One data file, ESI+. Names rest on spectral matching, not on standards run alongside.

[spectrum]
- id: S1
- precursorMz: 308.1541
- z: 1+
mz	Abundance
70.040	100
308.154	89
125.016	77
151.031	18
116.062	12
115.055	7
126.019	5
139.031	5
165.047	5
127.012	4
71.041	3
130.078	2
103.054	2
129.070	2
C16H22ClN3O, seen as [M+H]+. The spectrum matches Tebuconazole, CC(C)(C)C(O)(CCc1ccc(Cl)cc1)Cn1cncn1 (MSI level 2). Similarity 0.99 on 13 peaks. Observed at 3.5 min.
Assigned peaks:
  103.054 = C8H7+
  115.055 = C9H7+
  116.062 = C9H8+•
  125.016 = C7H6Cl+ chlorobenzyl
  129.070 = C10H9+
  139.031 = C8H8Cl+ from *CCc1ccc(Cl)cc1
  151.031 = C9H8Cl+
  165.047 = C10H10Cl+
  308.154 = C16H23ClN3O+ (precursor)

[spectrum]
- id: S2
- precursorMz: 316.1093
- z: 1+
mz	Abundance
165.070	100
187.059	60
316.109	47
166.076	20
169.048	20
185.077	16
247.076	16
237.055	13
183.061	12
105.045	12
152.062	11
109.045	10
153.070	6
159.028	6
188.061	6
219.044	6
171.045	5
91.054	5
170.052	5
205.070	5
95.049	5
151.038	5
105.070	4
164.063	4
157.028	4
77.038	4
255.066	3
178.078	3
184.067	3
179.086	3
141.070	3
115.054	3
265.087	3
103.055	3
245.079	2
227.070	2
C16H15F2N3Si, [M+H]+: Flusilazole or an isomer (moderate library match). C[Si](Cn1cncn1)(c1ccc(F)cc1)c1ccc(F)cc1. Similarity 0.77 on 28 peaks. Observed at 3.5 min.

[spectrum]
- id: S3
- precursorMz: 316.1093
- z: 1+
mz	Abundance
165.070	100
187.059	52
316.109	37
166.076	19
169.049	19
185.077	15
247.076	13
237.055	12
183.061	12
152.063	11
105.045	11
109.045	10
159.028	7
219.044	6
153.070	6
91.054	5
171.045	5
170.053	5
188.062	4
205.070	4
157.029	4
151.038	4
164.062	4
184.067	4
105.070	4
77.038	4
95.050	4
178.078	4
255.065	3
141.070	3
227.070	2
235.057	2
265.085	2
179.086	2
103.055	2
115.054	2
C16H15F2N3Si, [M+H]+: Flusilazole or an isomer (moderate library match). C[Si](Cn1cncn1)(c1ccc(F)cc1)c1ccc(F)cc1. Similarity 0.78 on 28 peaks. Observed at 3.5 min.

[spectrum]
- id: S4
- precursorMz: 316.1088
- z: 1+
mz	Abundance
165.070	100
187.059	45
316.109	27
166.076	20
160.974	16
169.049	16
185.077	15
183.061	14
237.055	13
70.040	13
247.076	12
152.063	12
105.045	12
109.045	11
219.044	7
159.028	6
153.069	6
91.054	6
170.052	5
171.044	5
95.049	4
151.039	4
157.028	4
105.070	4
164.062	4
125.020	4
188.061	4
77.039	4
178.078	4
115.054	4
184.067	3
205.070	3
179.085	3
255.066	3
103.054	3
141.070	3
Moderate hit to Flusilazole, C[Si](Cn1cncn1)(c1ccc(F)cc1)c1ccc(F)cc1; C16H15F2N3Si as [M+H]+. The formula is firmer than the structure. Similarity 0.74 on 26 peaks. Observed at 3.6 min.

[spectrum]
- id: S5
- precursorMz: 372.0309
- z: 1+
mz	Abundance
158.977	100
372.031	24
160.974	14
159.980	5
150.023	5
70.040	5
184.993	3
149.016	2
Putatively Tetraconazole (C13H11Cl2F4N3O, [M+H]+): FC(F)C(F)(F)OCC(Cn1cncn1)c1ccc(Cl)cc1Cl. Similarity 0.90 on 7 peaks. Observed at 3.6 min.
Assigned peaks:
  150.023 = C4H6ClFN3+
  372.031 = C13H12Cl2F4N3O+ (precursor)

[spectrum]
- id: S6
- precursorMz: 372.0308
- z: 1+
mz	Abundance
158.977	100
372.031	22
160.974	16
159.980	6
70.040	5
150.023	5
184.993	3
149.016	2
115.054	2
Level 2: Tetraconazole | C13H11Cl2F4N3O | [M+H]+ | FC(F)C(F)(F)OCC(Cn1cncn1)c1ccc(Cl)cc1Cl Regioisomers cannot be ruled out by MS2. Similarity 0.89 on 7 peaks. Observed at 3.6 min.
Assigned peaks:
  115.054 = C9H7+
  150.023 = C4H6ClFN3+
  372.031 = C13H12Cl2F4N3O+ (precursor)

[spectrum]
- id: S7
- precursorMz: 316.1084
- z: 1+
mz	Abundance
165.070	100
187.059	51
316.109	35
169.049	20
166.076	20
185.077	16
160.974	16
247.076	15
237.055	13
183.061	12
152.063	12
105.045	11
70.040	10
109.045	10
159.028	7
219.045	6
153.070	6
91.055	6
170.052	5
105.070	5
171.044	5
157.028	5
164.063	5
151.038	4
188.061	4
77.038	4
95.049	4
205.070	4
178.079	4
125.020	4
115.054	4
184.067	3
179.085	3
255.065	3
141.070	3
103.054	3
C16H15F2N3Si, [M+H]+: Flusilazole or an isomer (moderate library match). C[Si](Cn1cncn1)(c1ccc(F)cc1)c1ccc(F)cc1. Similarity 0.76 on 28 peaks. Observed at 3.6 min.

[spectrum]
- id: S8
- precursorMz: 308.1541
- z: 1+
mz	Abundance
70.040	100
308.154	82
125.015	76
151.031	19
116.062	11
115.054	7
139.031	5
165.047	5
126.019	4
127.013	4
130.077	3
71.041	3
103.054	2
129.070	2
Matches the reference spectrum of Tebuconazole. Formula C16H22ClN3O, ion [M+H]+, structure C(C)(C)(C)C(O)(CCc1ccc(Cl)cc1)Cn1cncn1. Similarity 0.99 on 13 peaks. Observed at 3.6 min.
Assigned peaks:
  103.054 = C8H7+
  115.054 = C9H7+
  116.062 = C9H8+•
  125.015 = C7H6Cl+ chlorobenzyl
  129.070 = C10H9+
  139.031 = C8H8Cl+ from *CCc1ccc(Cl)cc1
  151.031 = C9H8Cl+
  165.047 = C10H10Cl+
  308.154 = C16H23ClN3O+ (precursor)

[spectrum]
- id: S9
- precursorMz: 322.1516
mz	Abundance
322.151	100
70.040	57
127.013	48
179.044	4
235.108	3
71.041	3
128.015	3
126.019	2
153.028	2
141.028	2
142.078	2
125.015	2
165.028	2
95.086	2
Not annotated. Observed at 3.6 min.

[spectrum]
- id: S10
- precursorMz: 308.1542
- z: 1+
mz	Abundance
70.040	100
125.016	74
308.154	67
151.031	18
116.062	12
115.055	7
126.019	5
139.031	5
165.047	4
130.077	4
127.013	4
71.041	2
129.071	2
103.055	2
Neutral formula C16H22ClN3O ([M+H]+); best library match Tebuconazole, SMILES CC(C)(C)C(O)(CCc1ccc(Cl)cc1)Cn1cncn1. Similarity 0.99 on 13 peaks. Observed at 3.6 min.
Assigned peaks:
  103.055 = C8H7+
  115.055 = C9H7+
  116.062 = C9H8+•
  125.016 = C7H6Cl+ chlorobenzyl
  129.071 = C10H9+
  139.031 = C8H8Cl+ from *CCc1ccc(Cl)cc1
  151.031 = C9H8Cl+
  165.047 = C10H10Cl+
  308.154 = C16H23ClN3O+ (precursor)

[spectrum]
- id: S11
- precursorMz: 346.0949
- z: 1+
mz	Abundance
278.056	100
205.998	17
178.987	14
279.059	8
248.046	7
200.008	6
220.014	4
[M+H]+ of Triflumizole (C15H15ClF3N3O); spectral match. Clc1ccc(N=C(COCCC)n2ccnc2)c(C(F)(F)F)c1. Observed at 3.6 min.
Assigned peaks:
  178.987 = C7H3ClF3+ from *c1ccc(Cl)cc1C(F)(F)F
  205.998 = C8H4ClF3N+
  220.014 = C9H6ClF3N+
  248.046 = C11H10ClF3N+ (loss of C4H6N2O)

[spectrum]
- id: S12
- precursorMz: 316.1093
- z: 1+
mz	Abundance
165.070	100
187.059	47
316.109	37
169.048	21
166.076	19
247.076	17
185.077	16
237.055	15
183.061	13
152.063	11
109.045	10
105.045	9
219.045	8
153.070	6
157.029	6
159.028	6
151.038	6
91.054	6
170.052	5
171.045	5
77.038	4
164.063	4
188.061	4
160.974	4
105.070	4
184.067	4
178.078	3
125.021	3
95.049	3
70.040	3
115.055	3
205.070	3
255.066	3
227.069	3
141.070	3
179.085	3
[M+H]+ of C16H15F2N3Si. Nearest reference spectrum Flusilazole, C[Si](Cn1cncn1)(c1ccc(F)cc1)c1ccc(F)cc1; the fit is partial, so an isomer is as likely. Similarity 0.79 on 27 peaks. Observed at 3.6 min.

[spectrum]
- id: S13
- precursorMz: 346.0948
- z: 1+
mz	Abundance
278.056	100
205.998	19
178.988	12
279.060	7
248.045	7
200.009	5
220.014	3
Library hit: Triflumizole; C15H15ClF3N3O; [M+H]+; CCCOCC(=Nc1ccc(Cl)cc1C(F)(F)F)n1ccnc1. Isomers are not excluded. Observed at 3.6 min.
Assigned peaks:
  178.988 = C7H3ClF3+ from *c1ccc(Cl)cc1C(F)(F)F
  200.009 = C6H6ClF3NO+
  205.998 = C8H4ClF3N+
  220.014 = C9H6ClF3N+
  248.045 = C11H10ClF3N+ (loss of C4H6N2O)
  278.056 = C12H12ClF3NO+ from *C(COCCC)=Nc1ccc(Cl)cc1C(F)(F)F

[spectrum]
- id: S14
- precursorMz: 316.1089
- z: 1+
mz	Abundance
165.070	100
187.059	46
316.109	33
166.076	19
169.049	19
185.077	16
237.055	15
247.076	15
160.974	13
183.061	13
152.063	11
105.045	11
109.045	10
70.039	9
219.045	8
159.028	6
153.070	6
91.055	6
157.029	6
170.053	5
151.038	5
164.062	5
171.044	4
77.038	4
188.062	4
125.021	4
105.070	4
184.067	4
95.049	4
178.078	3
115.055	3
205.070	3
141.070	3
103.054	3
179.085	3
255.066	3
Formula C16H15F2N3Si, ion [M+H]+. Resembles Flusilazole (c1cc([Si](C)(Cn2cncn2)c2ccc(F)cc2)ccc1F) but not peak for peak; possibly an isomer. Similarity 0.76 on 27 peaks. Observed at 3.6 min.

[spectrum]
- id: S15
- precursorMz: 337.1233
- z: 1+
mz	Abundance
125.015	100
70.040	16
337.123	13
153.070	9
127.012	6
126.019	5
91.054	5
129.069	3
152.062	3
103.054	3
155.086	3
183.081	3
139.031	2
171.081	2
[M+H]+, C19H17ClN4, N#CC(CCc1ccc(Cl)cc1)(Cn1cncn1)c1ccccc1, Fenbuconazole [level 2]. Observed at 3.6 min.
Assigned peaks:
  91.054 = C7H7+ benzyl/tropylium
  103.054 = C8H7+
  125.015 = C7H6Cl+ chlorobenzyl
  139.031 = C8H8Cl+ from *CCc1ccc(Cl)cc1
  153.070 = C12H9+
  155.086 = C12H11+
  337.123 = C19H18ClN4+ (precursor)

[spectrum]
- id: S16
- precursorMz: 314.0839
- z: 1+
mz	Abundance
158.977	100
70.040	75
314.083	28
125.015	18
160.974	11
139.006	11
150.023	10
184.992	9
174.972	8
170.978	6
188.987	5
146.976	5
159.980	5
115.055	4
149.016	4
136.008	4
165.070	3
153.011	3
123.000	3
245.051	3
Level 2: Hexaconazole | C14H17Cl2N3O | [M+H]+ | CCCCC(O)(Cn1cncn1)c1ccc(Cl)cc1Cl No standard was run, so an isomer is possible. Observed at 3.7 min.
Assigned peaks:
  115.055 = C9H7+
  123.000 = C7H4Cl+
  125.015 = C7H6Cl+ chlorobenzyl
  139.006 = C6H4ClN2+
  146.976 = C6H5Cl2+ from *c1ccc(Cl)cc1Cl
  149.016 = C9H6Cl+
  153.011 = C8H6ClO+
  158.977 = C7H5Cl2+
  165.070 = C13H9+
  170.978 = C8H5Cl2+
  174.972 = C7H5Cl2O+
  184.992 = C9H7Cl2+
  188.987 = C8H7Cl2O+
  245.051 = C12H15Cl2O+ from *CC(O)(CCCC)c1ccc(Cl)cc1Cl
  314.083 = C14H18Cl2N3O+ (precursor)

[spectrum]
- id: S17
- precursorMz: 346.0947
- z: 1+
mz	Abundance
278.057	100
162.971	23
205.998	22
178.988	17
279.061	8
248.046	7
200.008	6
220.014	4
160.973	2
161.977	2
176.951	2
C15H15ClF3N3O, seen as [M+H]+. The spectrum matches Triflumizole, CCCOCC(=Nc1ccc(Cl)cc1C(F)(F)F)n1ccnc1 (MSI level 2). Observed at 3.7 min.
Assigned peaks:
  160.973 = C2HClF3N2O+
  178.988 = C7H3ClF3+ from *c1ccc(Cl)cc1C(F)(F)F
  205.998 = C8H4ClF3N+
  220.014 = C9H6ClF3N+
  248.046 = C11H10ClF3N+ (loss of C4H6N2O)
  278.057 = C12H12ClF3NO+ from *C(COCCC)=Nc1ccc(Cl)cc1C(F)(F)F

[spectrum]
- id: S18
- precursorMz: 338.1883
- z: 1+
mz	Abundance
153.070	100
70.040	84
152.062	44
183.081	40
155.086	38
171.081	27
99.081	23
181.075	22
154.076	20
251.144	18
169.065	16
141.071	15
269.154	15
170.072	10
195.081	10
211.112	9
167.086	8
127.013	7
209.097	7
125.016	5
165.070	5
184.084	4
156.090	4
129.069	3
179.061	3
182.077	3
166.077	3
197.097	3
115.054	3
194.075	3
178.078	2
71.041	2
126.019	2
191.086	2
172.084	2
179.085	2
Level 2: Bitertanol | C20H23N3O2 | [M+H]+ | CC(C)(C)C(O)C(Oc1ccc(-c2ccccc2)cc1)n1cncn1. Observed at 3.7 min.
Assigned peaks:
  99.081 = C6H11O+
  115.054 = C9H7+
  141.071 = C11H9+
  152.062 = C12H8+•
  153.070 = C12H9+ from *c1ccc(-c2ccccc2)cc1
  155.086 = C12H11+ from *c1ccc(-c2ccccc2)cc1
  165.070 = C13H9+
  167.086 = C13H11+
  169.065 = C12H9O+ from *Oc1ccc(-c2ccccc2)cc1
  170.072 = C10H8N3+
  171.081 = C12H11O+ from *Oc1ccc(-c2ccccc2)cc1
  179.061 = C12H7N2+
  183.081 = C13H11O+
  191.086 = C15H11+
  195.081 = C14H11O+
  197.097 = C14H13O+
  209.097 = C15H13O+
  211.112 = C15H15O+
  251.144 = C18H19O+ (loss of C2H5N3O)
  269.154 = C18H21O2+ from *C(Oc1ccc(-c2ccccc2)cc1)C(O)C(C)(C)C

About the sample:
Acquired on: maXis
Run details: run type: standard; material: pesticide standard mix 6; method: LC-MS/MS, qTOF maXis II HD
Study: Pesticide standards on the qTOF Maxis II HD in positive and negative ionisation mode. Collected for the EU project 3D-Plant2Cells
Repository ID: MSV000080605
